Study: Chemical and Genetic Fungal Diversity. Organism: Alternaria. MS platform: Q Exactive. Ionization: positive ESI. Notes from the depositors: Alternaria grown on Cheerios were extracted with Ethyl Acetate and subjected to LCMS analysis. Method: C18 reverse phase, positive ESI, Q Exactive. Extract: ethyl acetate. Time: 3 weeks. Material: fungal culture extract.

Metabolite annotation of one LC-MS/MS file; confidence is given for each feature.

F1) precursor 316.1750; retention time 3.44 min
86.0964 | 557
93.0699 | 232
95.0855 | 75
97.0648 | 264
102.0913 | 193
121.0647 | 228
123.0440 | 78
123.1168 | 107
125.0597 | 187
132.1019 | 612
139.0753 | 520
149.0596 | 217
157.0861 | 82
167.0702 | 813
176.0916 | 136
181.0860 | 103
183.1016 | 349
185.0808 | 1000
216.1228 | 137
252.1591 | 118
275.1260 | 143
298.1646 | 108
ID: Likely formula C15H25NO6 ([M+H]+, ion C15H26NO6+). Confidence 0.96.
Annotated peaks: 86.0964 = C5H12N+; 93.0699 = C7H9+; 95.0855 = C7H11+; 97.0648 = C6H9O+; 102.0913 = C5H12NO+; 121.0647 = C8H9O+; 123.0440 = C7H7O2+; 123.1168 = C9H15+; 125.0597 = C7H9O2+; 132.1019 = C6H14NO2+; 139.0753 = C8H11O2+; 149.0596 = C9H9O2+; 157.0861 = C8H13O3+; 167.0702 = C9H11O3+; 176.0916 = C7H14NO4+; 181.0860 = C10H13O3+; 183.1016 = C10H15O3+; 185.0808 = C9H13O4+; 216.1228 = C10H18NO4+; 252.1591 = C14H22NO3+; 298.1646 = C15H24NO5+

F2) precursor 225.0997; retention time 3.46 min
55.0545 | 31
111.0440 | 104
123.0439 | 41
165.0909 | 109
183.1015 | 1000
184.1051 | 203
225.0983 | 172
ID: Unassigned.

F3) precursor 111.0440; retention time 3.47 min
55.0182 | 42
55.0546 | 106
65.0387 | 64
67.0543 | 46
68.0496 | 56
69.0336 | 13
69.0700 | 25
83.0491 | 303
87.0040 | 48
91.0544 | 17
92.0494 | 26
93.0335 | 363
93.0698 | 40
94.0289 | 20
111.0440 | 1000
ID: The ion is C6H7O2+. Confidence 1.00.
Annotated peaks: 55.0182 = C3H3O+; 55.0546 = C4H7+; 65.0387 = C5H5+; 67.0543 = C5H7+; 83.0491 = C5H7O+; 93.0335 = C6H5O+; 111.0440 = C6H7O2+ (precursor)

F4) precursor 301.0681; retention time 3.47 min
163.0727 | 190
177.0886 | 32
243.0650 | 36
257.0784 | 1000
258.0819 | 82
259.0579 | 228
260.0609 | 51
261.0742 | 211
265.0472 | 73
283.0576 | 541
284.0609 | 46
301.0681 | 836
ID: Likely formula C14H14O6 ([M+Na]+, ion C14H14NaO6+). Confidence 0.95.
Candidates for C14H14O6 [M+Na]+, with the chance of each: Alternarienonic acid, COc1cc(O)c(C(=O)O)c(C2=C(C)CC(O)C2=O)c1, p=0.11; COc1cc(O)c2c(c1)C(C(=O)O)=C(C)CC(O)C2=O, p=0.03; something else, p=0.86
Annotated peaks: 257.0784 = C13H14NaO4+; 259.0579 = C12H12NaO5+; 283.0576 = C14H12NaO5+; 301.0681 = C14H14NaO6+ (precursor)

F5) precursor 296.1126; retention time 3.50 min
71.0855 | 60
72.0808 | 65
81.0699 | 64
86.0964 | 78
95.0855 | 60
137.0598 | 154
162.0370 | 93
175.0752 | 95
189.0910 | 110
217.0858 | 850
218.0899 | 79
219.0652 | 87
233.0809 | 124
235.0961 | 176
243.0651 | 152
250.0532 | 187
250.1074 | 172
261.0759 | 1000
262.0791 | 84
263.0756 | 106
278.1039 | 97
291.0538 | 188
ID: The ion is C14H18NO6+. Confidence 1.00.
Annotated peaks: 71.0855 = C5H11+; 81.0699 = C6H9+; 95.0855 = C7H11+; 137.0598 = C8H9O2+; 175.0752 = C11H11O2+; 189.0910 = C12H13O2+; 217.0858 = C13H13O3+; 219.0652 = C12H11O4+; 233.0809 = C13H13O4+; 235.0961 = C13H15O4+; 243.0651 = C14H11O4+; 250.1074 = C13H16NO4+; 261.0759 = C14H13O5+

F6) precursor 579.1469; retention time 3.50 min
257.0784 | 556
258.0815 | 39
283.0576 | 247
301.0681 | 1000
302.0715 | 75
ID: The ion is C28H28NaO12+. Confidence 0.97.
Annotated peaks: 257.0784 = C13H14NaO4+; 283.0576 = C14H12NaO5+; 301.0681 = C14H14NaO6+

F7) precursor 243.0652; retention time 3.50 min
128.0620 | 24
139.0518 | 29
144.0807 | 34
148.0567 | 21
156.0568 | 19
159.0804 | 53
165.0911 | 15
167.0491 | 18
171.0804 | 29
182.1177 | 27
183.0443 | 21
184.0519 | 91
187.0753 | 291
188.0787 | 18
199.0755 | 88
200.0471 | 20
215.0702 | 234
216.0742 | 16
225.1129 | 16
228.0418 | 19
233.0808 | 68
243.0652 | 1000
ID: The ion is C14H11O4+. Confidence 1.00.
Annotated peaks: 159.0804 = C11H11O+; 167.0491 = C12H7O+; 171.0804 = C12H11O+; 183.0443 = C12H7O2+; 184.0519 = C12H8O2+•; 187.0753 = C12H11O2+; 199.0755 = C13H11O2+; 215.0702 = C13H11O3+; 243.0652 = C14H11O4+ (precursor)

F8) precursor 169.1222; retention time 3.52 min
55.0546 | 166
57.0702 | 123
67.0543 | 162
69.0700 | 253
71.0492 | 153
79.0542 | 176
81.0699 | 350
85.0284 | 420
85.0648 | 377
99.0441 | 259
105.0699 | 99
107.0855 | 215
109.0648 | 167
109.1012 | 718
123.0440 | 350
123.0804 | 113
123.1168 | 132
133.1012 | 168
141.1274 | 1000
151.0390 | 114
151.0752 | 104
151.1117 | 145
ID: The ion is C10H17O2+. Confidence 1.00.
Annotated peaks: 55.0546 = C4H7+; 57.0702 = C4H9+; 67.0543 = C5H7+; 69.0700 = C5H9+; 71.0492 = C4H7O+; 79.0542 = C6H7+; 81.0699 = C6H9+; 85.0284 = C4H5O2+; 85.0648 = C5H9O+; 99.0441 = C5H7O2+; 105.0699 = C8H9+; 107.0855 = C8H11+; 109.0648 = C7H9O+; 109.1012 = C8H13+; 123.0804 = C8H11O+; 123.1168 = C9H15+; 133.1012 = C10H13+; 141.1274 = C9H17O+; 151.1117 = C10H15O+
